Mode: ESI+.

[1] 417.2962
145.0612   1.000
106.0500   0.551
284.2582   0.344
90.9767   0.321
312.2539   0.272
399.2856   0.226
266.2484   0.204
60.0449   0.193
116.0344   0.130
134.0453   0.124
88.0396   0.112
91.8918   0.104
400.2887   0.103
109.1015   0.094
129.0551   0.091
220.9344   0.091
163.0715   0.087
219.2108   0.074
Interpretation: C21H41N2O6+; most likely C21H40N2O6 as [M+H]+. No structure assigned. Class: Carboxylic acids and derivatives. It comes off at 308 s.
Annotated peaks: 60.0449 C2H6NO+ | 88.0396 C3H6NO2+ | 106.0500 C3H8NO3+ | 109.1015 C8H13+ | 116.0344 C4H6NO3+ | 129.0551 C6H9O3+ | 134.0453 C4H8NO4+ | 145.0612 C5H9N2O3+ | 163.0715 C5H11N2O4+ | 219.2108 C16H27+ | 266.2484 C17H32NO+ | 284.2582 C17H34NO2+ | 312.2539 C18H34NO3+ | 399.2856 C21H39N2O5+ (H2O lost)
Chance of each structure for C21H40N2O6 [M+H]+: CCCCCCCCCCCCCC(O)CC(=O)NCC(=O)NC(CO)C(=O)O (in silico) (0.13) | CC(C)CCCCCCCCCCC(O)CC(=O)NCC(=O)NC(CO)C(=O)O (in silico) (0.05) | other (0.82)

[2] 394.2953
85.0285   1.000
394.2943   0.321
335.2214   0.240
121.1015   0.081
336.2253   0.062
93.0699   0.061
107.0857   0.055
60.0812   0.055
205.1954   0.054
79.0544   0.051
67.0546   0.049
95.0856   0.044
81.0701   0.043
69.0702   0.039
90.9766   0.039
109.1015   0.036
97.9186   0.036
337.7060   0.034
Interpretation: acylcarnitine; CAR 16:3; C23H39NO4; [M+H]+. It comes off at 299 s.
Annotated peaks: 60.0812 C3H10N+ | 67.0546 C5H7+ | 79.0544 C6H7+ | 81.0701 C6H9+ | 85.0285 C4H5O2+ | 93.0699 C7H9+ | 95.0856 C7H11+ | 107.0857 C8H11+ | 121.1015 C9H13+ | 205.1954 C15H25+ | 335.2214 C20H31O4+ (C3H9N lost) | 394.2943 precursor

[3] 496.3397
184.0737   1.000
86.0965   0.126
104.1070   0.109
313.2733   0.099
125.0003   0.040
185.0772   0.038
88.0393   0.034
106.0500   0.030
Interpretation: [M+H]+ of LPC 16:0, C24H50NO7P (rule-based lipid annotation). It comes off at 314 s.
Annotated peaks: 86.0965 C5H12N+ | 104.1070 C5H14NO+ | 184.0737 C5H15NO4P+ | 313.2733 C19H37O3+

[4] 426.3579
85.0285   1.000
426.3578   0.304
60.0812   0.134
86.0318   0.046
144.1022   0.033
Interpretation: The ion is C25H48NO4+. Class: Fatty Acyls. It comes off at 331 s.
Annotated peaks: 60.0812 C3H10N+ | 85.0285 C4H5O2+ | 426.3578 precursor

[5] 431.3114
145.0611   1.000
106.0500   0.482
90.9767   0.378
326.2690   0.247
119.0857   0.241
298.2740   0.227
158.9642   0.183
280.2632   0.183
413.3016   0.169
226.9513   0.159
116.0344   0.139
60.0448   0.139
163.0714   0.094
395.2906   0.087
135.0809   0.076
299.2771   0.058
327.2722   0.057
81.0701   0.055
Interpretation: C22H43N2O6+; most likely C22H42N2O6 as [M+H]+. No structure assigned. Class: Carboxylic acids and derivatives. It comes off at 322 s.
Annotated peaks: 60.0448 C2H6NO+ | 81.0701 C6H9+ | 106.0500 C3H8NO3+ | 116.0344 C4H6NO3+ | 119.0857 C9H11+ | 135.0809 C9H11O+ | 145.0611 C5H9N2O3+ | 163.0714 C5H11N2O4+ | 280.2632 C18H34NO+ | 298.2740 C18H36NO2+ | 326.2690 C19H36NO3+ | 395.2906 C22H39N2O4+ (2 H2O lost) | 413.3016 C22H41N2O5+ (H2O lost)
Chance of each structure for C22H42N2O6 [M+H]+: N-3-hydroxy-13-methyl-hexadecanoyl glycyl-serine, CC(C)CCCCCCCCCCCC(O)CC(=O)NCC(=O)NC(CO)C(=O)O (0.30) | CCCCCCCCCCCCCCC(O)CC(=O)NCC(=O)NC(CO)C(=O)O (in silico) (0.03) | CCCC(C)CCCCCCCCCC(O)CC(=O)NCC(=O)NC(CO)C(=O)O (0.03) | other (0.64)

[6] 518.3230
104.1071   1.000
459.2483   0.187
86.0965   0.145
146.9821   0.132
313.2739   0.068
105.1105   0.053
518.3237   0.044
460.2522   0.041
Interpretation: Lipid LPC 16:0 (C24H50NO7P, [M+Na]+), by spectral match. Class: lysophosphatidylcholine. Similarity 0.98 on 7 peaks. It comes off at 318 s.
Annotated peaks: 86.0965 C5H12N+ | 104.1071 C5H14NO+ | 146.9821 C2H5NaO4P+ | 313.2739 C19H37O3+ | 459.2483 C21H41NaO7P+ (C3H9N lost) | 518.3237 precursor

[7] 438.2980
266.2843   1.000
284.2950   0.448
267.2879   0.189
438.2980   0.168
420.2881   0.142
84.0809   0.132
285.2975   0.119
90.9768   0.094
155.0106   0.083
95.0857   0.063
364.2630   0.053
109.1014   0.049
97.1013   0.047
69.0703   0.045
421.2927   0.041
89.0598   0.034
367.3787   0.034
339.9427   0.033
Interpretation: Tentative: LPE O-16:1 (C21H44NO6P, [M+H]+). The chain is known only by its carbons and double bonds. Class: ether lysophosphatidylethanolamine. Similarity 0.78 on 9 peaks. It comes off at 326 s.
Annotated peaks: 84.0809 C5H10N+ | 95.0857 C7H11+ | 97.1013 C7H13+ | 155.0106 C3H8O5P+ | 266.2843 C18H36N+ | 284.2950 C18H38NO+ | 420.2881 C21H43NO5P+ (H2O lost) | 438.2980 precursor

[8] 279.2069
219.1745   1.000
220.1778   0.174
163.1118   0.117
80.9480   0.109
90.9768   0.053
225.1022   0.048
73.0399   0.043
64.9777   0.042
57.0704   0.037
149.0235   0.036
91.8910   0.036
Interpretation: C16H27N2O2+; most likely C16H26N2O2 as [M+H]+. No structure assigned. Class: Benzene and substituted derivatives. It comes off at 313 s.
Annotated peaks: 73.0399 C2H5N2O+ | 163.1118 C11H15O+ | 219.1745 C15H23O+ (CH4N2O lost)
Chance of each structure for C16H26N2O2 [M+H]+: (3,5-ditert-butyl-4-hydroxyphenyl)methylurea, CC(C)(C)c1cc(CNC(N)=O)cc(C(C)(C)C)c1O (0.30) | CN(Cc1cc(C(C)(C)C)c(O)c(C(C)(C)C)c1)N=O (in silico) (0.09) | other (0.61)

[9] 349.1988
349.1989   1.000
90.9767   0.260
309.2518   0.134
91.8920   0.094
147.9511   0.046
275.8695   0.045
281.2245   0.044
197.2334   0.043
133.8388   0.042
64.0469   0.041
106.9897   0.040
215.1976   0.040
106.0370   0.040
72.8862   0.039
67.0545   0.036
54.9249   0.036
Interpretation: No annotation. It comes off at 307 s.

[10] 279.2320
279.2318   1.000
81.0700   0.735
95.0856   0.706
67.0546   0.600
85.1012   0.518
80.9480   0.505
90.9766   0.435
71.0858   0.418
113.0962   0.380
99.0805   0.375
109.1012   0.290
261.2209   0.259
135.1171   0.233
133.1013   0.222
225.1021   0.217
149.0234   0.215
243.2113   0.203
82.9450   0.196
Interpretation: The ion is C18H31O2+. It comes off at 332 s.
Annotated peaks: 67.0546 C5H7+ | 71.0858 C5H11+ | 81.0700 C6H9+ | 85.1012 C6H13+ | 95.0856 C7H11+ | 99.0805 C6H11O+ | 109.1012 C8H13+ | 113.0962 C7H13O+ | 133.1013 C10H13+ | 135.1171 C10H15+ | 243.2113 C18H27+ (2 H2O lost) | 261.2209 C18H29O+ (H2O lost) | 279.2318 precursor

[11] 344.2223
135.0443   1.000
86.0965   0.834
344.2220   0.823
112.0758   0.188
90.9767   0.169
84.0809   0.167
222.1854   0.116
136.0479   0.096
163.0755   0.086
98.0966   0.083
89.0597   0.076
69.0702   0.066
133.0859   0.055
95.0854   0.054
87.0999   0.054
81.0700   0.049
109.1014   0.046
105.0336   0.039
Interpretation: [M+H]+ of C21H29NO3. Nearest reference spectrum Piperolein B, O=C(CCCCCCC=Cc1ccc2c(c1)OCO2)N1CCCCC1; the fit is partial, so an isomer is as likely. (Organoheterocyclic compounds / Benzodioxoles). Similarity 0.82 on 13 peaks. It comes off at 341 s.
Annotated peaks: 69.0702 C5H9+ | 84.0809 C5H10N+ | 86.0965 C5H12N+ | 95.0854 C7H11+ | 98.0966 C6H12N+ | 112.0758 C6H10NO+ | 135.0443 C8H7O2+ | 163.0755 C10H11O2+ | 222.1854 C14H24NO+ | 344.2220 precursor

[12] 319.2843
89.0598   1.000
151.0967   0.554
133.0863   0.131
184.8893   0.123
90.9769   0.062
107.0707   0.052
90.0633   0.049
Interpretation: Formula C18H38O4, ion [M+H]+. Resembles Triethylene Glycol Monododecyl Ether (CCCCCCCCCCCCOCCOCCOCCO) but not peak for peak; possibly an isomer. Branching and double-bond position are not determined by this spectrum. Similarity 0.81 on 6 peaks. It comes off at 360 s.
Annotated peaks: 107.0707 C4H11O3+ | 151.0967 C6H15O4+

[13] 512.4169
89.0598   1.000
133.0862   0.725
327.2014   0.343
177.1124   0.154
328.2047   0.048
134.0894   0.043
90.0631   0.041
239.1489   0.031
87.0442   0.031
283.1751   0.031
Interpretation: C26H58NO8+; most likely C26H54O8 as [M+NH4]+. No structure assigned. Class: Organooxygen compounds. It comes off at 356 s.
Annotated peaks: 89.0598 C4H9O2+ | 133.0862 C6H13O3+ | 177.1124 C8H17O4+ | 327.2014 C14H31O8+
Chance of each structure for C26H54O8 [M+NH4]+: Dodecylheptaglycol, CCCCCCCCCCCCOCCOCCOCCOCCOCCOCCOCCO (0.30) | CCCCCCCCCCC(C)OCCOCCOCCOCCOCCOCCOCCO (in silico) (0.05) | other (0.65)

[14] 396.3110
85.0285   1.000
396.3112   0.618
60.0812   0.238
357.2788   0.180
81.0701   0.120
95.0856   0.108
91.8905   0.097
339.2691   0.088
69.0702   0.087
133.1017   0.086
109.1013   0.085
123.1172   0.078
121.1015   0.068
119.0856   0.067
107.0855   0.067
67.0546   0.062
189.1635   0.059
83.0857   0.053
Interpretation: The ion is C23H42NO4+. It comes off at 292 s.
Annotated peaks: 60.0812 C3H10N+ | 67.0546 C5H7+ | 69.0702 C5H9+ | 81.0701 C6H9+ | 83.0857 C6H11+ | 85.0285 C4H5O2+ | 95.0856 C7H11+ | 107.0855 C8H11+ | 109.1013 C8H13+ | 119.0856 C9H11+ | 121.1015 C9H13+ | 123.1172 C9H15+ | 133.1017 C10H13+ | 189.1635 C14H21+ | 396.3112 precursor

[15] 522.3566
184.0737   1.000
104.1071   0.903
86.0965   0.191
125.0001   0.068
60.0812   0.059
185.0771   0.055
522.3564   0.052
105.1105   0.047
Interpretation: LPC 18:1, C26H52NO7P, [M+H]+; lysophosphatidylcholine by its class-specific fragments. Double-bond position and branching are not determined. It comes off at 327 s.
Annotated peaks: 60.0812 C3H10N+ | 86.0965 C5H12N+ | 104.1071 C5H14NO+ | 125.0001 C2H6O4P+ | 184.0737 C5H15NO4P+ | 522.3564 precursor

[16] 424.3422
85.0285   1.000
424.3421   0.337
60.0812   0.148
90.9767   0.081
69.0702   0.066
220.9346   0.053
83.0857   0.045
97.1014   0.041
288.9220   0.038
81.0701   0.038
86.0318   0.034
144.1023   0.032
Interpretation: The ion is C25H46NO4+. Class: Fatty Acyls. It comes off at 314 s.
Annotated peaks: 60.0812 C3H10N+ | 69.0702 C5H9+ | 83.0857 C6H11+ | 85.0285 C4H5O2+ | 97.1014 C7H13+ | 424.3421 precursor

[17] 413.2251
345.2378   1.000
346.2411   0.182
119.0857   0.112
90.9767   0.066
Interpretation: Unknown. It comes off at 357 s.

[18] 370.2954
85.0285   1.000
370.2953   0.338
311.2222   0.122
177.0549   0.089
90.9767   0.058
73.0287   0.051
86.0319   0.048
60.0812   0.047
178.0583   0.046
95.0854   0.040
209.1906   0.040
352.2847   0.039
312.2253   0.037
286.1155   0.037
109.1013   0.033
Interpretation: CAR 14:1, C21H39NO4, [M+H]+; acylcarnitine by its class-specific fragments. It comes off at 291 s.
Annotated peaks: 60.0812 C3H10N+ | 73.0287 C3H5O2+ | 85.0285 C4H5O2+ | 95.0854 C7H11+ | 311.2222 C18H31O4+ (C3H9N lost) | 370.2953 precursor

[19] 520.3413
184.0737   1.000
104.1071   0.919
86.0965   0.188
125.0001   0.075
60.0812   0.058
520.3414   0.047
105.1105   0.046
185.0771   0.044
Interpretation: [M+H]+ of LPC 18:2, C26H50NO7P (rule-based lipid annotation). Double-bond position and branching are not determined. It comes off at 308 s.
Annotated peaks: 60.0812 C3H10N+ | 86.0965 C5H12N+ | 104.1071 C5H14NO+ | 125.0001 C2H6O4P+ | 184.0737 C5H15NO4P+ | 520.3414 precursor

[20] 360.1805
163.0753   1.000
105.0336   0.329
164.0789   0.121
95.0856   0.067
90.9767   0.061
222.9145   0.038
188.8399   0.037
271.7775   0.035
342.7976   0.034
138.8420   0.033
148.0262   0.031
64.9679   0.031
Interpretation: The ion is C20H26NO5+. Another ion of the same compound would help confirm this. It comes off at 340 s.
Annotated peaks: 95.0856 C7H11+ | 105.0336 C7H5O+ | 163.0753 C10H11O2+

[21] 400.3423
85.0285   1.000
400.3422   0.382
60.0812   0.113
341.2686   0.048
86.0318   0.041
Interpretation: The ion is C23H46NO4+. Class: Fatty Acyls. It comes off at 325 s.
Annotated peaks: 60.0812 C3H10N+ | 85.0285 C4H5O2+ | 341.2686 C20H37O4+ (C3H9N lost) | 400.3422 precursor

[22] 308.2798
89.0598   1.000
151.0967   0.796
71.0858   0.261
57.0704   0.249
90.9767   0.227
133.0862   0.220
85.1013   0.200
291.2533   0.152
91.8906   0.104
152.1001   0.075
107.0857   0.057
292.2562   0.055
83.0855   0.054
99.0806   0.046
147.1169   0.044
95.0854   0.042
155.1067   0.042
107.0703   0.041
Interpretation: C16H38NO4+; most likely C16H34O4 as [M+NH4]+. No structure assigned. Class: Organooxygen compounds. It comes off at 324 s.
Annotated peaks: 57.0704 C4H9+ | 71.0858 C5H11+ | 83.0855 C6H11+ | 85.1013 C6H13+ | 95.0854 C7H11+ | 99.0806 C6H11O+ | 107.0703 C4H11O3+ | 107.0857 C8H11+ | 147.1169 C11H15+ | 151.0967 C6H15O4+ | 155.1067 C9H15O2+ | 291.2533 C16H35O4+ (NH3 lost)
Chance of each structure for C16H34O4 [M+NH4]+: 2-[2-(2-decoxyethoxy)ethoxy]ethanol, CCCCCCCCCCOCCOCCOCCO (0.49) | 2-[2-[2-(8-methylnonoxy)ethoxy]ethoxy]ethanol, CC(C)CCCCCCCOCCOCCOCCO (0.14) | 2-[2-[2-(3-methylnonoxy)ethoxy]ethoxy]ethanol, CCCCCCC(C)CCOCCOCCOCCO (0.06) | 2-[2-[2-(7-methylnonoxy)ethoxy]ethoxy]ethanol, CCC(C)CCCCCCOCCOCCOCCO (0.04) | other (0.27)

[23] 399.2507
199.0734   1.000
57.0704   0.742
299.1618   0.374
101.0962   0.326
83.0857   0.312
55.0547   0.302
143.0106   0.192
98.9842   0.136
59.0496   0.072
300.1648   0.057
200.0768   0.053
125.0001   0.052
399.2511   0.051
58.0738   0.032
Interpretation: Best structure, with high confidence: Tri(butoxyethyl)phosphate, CCCCOCCOP(=O)(OCCOCCCC)OCCOCCCC (C18H39O7P, [M+H]+). Class: Organic phosphoric acids and derivatives. It comes off at 335 s.
Annotated peaks: 55.0547 C4H7+ | 57.0704 C4H9+ | 59.0496 C3H7O+ | 83.0857 C6H11+ | 98.9842 H4O4P+ | 101.0962 C6H13O+ | 125.0001 C2H6O4P+ | 143.0106 C2H8O5P+ | 199.0734 C6H16O5P+ | 299.1618 C12H28O6P+ | 399.2511 precursor
Chance of each structure for C18H39O7P [M+H]+: Tri(butoxyethyl)phosphate, CCCCOCCOP(=O)(OCCOCCCC)OCCOCCCC (0.97) | other (0.03)

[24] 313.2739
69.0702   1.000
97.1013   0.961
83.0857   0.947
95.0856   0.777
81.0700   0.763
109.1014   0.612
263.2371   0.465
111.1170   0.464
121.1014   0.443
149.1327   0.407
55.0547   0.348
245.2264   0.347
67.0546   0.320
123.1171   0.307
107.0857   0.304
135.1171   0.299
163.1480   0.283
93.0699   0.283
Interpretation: The ion is C19H37O3+. Class: Fatty Acyls. May be an in-source fragment. It comes off at 309 s.
Annotated peaks: 55.0547 C4H7+ | 67.0546 C5H7+ | 69.0702 C5H9+ | 81.0700 C6H9+ | 83.0857 C6H11+ | 93.0699 C7H9+ | 95.0856 C7H11+ | 97.1013 C7H13+ | 107.0857 C8H11+ | 109.1014 C8H13+ | 111.1170 C8H15+ | 121.1014 C9H13+ | 123.1171 C9H15+ | 135.1171 C10H15+ | 149.1327 C11H17+ | 163.1480 C12H19+ | 245.2264 C18H29+ (CH8O3 lost) | 263.2371 C18H31O+ (CH6O2 lost)

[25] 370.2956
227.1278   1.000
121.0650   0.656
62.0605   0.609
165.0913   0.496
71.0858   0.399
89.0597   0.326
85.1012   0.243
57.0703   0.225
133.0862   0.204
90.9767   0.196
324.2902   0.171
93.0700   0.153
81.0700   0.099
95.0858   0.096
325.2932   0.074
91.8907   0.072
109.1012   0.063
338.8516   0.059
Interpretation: The ion is C21H40NO4+. Class: Phenol ethers. It comes off at 355 s.
Annotated peaks: 57.0703 C4H9+ | 71.0858 C5H11+ | 81.0700 C6H9+ | 85.1012 C6H13+ | 93.0700 C7H9+ | 95.0858 C7H11+ | 109.1012 C8H13+ | 121.0650 C8H9O+ | 165.0913 C10H13O2+ | 227.1278 C12H19O4+ | 324.2902 C20H38NO2+ (CH2O2 lost)

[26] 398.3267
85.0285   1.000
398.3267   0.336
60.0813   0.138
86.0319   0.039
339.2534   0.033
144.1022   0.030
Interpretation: The ion is C23H44NO4+. Class: Fatty Acyls. It comes off at 306 s.
Annotated peaks: 60.0813 C3H10N+ | 85.0285 C4H5O2+ | 398.3267 precursor

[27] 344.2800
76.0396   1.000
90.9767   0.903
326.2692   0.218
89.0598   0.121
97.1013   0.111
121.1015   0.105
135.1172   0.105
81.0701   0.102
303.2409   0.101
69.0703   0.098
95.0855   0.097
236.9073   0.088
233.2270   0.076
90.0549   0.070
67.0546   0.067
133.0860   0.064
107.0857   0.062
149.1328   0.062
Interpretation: The ion is C19H38NO4+. Class: Carboxylic acids and derivatives. It comes off at 346 s.
Annotated peaks: 67.0546 C5H7+ | 69.0703 C5H9+ | 76.0396 C2H6NO2+ | 81.0701 C6H9+ | 90.0549 C3H8NO2+ | 95.0855 C7H11+ | 97.1013 C7H13+ | 107.0857 C8H11+ | 121.1015 C9H13+ | 135.1172 C10H15+ | 149.1328 C11H17+ | 233.2270 C17H29+ | 326.2692 C19H36NO3+ (H2O lost)

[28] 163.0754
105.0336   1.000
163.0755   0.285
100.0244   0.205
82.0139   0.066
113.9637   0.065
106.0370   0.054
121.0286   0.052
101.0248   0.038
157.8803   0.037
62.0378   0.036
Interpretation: The ion is C10H11O2+. It comes off at 338 s.
Annotated peaks: 105.0336 C7H5O+ (C3H6O lost) | 121.0286 C7H5O2+ (C3H6 lost) | 163.0755 precursor
Chance of each structure for C10H10O2 [M+H]+: Benzoylacetone, CC(=O)CC(=O)c1ccccc1 (0.41) | Allyl benzoate, C=CCOC(=O)c1ccccc1 (0.10) | other (0.49)

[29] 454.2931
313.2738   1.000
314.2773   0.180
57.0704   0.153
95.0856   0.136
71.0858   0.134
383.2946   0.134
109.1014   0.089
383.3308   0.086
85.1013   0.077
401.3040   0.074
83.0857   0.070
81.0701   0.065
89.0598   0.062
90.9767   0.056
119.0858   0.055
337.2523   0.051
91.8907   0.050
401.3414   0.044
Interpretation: Fragments are those of a lysophosphatidylethanolamine. Mass fits LPE 16:0, C21H44NO7P, as [M+H]+. The spectrum gives chain length, not branching or attachment site. It comes off at 311 s.
Annotated peaks: 57.0704 C4H9+ | 71.0858 C5H11+ | 81.0701 C6H9+ | 83.0857 C6H11+ | 85.1013 C6H13+ | 89.0598 C4H9O2+ | 95.0856 C7H11+ | 109.1014 C8H13+ | 119.0858 C9H11+ | 313.2738 C19H37O3+

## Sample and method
Sample origin: Homo sapiens
Instrument: Q Exactive
Preparation in this study: Stool extracts analysed by LC-MS/MS on a Q Exactive with data-dependent acquisition.
Study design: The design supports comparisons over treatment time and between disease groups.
Time: week 2
Material: feces
Clinical group: ulcerative colitis
Title: Untargeted Metabolomics Samples UCSD
Tags: untargeted metabolomics, LCMS
